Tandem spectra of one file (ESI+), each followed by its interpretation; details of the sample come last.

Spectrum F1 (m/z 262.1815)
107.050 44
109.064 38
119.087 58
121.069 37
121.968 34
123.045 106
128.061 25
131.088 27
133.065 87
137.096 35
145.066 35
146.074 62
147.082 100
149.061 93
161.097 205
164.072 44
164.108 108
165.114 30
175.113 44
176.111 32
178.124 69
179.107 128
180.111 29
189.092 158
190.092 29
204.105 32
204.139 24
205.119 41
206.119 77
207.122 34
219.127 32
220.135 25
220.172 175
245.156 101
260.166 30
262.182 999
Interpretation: Ion formula C16H24NO2+; adduct and structure open. RT = 789 s

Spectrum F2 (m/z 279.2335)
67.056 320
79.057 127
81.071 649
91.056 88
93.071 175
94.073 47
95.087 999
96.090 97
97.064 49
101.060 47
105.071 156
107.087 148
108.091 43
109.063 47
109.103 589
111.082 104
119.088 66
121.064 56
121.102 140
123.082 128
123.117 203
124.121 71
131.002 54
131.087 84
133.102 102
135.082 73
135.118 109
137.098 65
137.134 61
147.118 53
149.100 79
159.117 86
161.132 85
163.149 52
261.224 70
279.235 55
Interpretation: Ion formula C18H31O2+; adduct and structure open. Likely class: Fatty Acyls. RT = 412 s

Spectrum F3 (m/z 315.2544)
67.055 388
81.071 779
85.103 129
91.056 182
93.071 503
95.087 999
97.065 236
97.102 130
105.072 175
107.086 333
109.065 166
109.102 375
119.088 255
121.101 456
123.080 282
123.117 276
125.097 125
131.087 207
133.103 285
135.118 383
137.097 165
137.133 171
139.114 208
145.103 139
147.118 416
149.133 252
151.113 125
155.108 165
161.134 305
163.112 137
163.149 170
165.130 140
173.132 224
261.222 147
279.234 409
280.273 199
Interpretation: C18H35O4+; most likely C18H34O4 as [M+H]+. No structure assigned. RT = 374 s.
Candidates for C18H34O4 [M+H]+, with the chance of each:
  11% 18-hydroxy-(9,10)-epoxy-octadecanoate, O=C(O)CCCCCCCC1OC1CCCCCCCCO
  89% other

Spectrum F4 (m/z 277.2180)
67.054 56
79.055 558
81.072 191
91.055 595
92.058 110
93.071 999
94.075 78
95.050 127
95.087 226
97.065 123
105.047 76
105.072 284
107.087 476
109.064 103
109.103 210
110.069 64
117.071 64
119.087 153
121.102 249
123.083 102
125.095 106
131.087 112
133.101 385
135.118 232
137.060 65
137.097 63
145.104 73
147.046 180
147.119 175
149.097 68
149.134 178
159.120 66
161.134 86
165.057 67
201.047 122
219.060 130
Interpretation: Ion formula C18H29O2+; adduct and structure open. RT = 398 s

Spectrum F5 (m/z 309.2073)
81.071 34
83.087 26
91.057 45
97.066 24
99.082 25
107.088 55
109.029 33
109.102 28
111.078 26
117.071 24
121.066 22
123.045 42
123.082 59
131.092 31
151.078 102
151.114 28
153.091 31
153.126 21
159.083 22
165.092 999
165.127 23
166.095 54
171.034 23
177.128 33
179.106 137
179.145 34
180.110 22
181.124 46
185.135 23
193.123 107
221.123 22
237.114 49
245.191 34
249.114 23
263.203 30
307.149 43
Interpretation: C18H29O4+; most likely C18H28O4 as [M+H]+. No structure assigned. RT = 413 s

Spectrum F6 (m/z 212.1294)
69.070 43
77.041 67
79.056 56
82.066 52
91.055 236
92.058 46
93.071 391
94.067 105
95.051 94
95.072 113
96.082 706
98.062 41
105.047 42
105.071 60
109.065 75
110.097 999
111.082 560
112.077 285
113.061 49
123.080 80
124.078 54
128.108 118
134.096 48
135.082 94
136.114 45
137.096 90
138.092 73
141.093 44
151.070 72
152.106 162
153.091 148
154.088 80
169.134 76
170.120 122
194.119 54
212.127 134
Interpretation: Ion formula C11H18NO3+; adduct and structure open. RT = 787 s

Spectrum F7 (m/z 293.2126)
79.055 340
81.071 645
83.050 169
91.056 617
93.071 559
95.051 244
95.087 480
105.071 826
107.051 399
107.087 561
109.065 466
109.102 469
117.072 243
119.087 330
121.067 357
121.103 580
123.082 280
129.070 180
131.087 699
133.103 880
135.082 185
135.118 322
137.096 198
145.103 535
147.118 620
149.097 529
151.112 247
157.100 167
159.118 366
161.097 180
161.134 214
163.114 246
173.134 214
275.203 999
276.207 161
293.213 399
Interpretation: C18H29O3+; most likely C18H28O3 as [M+H]+. No structure assigned. RT = 392 s.
Candidates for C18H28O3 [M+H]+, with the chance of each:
  11% 10-OPDA, CCC=CCC1C=CC(=O)C1CCCCCCCC(=O)O
  11% 8-[3-oxo-2-[(E)-pent-2-enyl]cyclopenten-1-yl]octanoic acid, CCC=CCC1=C(CCCCCCCC(=O)O)CCC1=O
  78% other

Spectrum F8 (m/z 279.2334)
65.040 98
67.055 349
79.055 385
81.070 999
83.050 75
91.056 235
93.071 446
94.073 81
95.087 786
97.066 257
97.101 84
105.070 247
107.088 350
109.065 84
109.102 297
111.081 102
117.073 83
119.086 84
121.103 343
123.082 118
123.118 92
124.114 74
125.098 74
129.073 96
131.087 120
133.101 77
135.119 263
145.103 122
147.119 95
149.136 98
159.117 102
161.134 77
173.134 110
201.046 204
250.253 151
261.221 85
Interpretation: Ion formula C18H31O2+; adduct and structure open. RT = 380 s

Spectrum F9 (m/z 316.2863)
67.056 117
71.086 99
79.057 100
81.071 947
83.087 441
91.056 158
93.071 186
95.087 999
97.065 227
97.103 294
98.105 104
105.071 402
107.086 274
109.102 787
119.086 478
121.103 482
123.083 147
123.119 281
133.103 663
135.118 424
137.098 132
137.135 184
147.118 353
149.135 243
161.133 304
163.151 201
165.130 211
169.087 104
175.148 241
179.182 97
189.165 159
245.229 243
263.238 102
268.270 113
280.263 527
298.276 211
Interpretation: Ion formula C18H38NO3+; adduct and structure open. RT = 369 s

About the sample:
Organism: Zea mays
Acquired on: maXis
Preparation in this study: Foodomics extraction protocol for silage samples; LC-MS on a maXis QTOF instrument.
Treatment: after ensiling
Material: corn silage
Project: Corn silage samples 2017-2018
Accession: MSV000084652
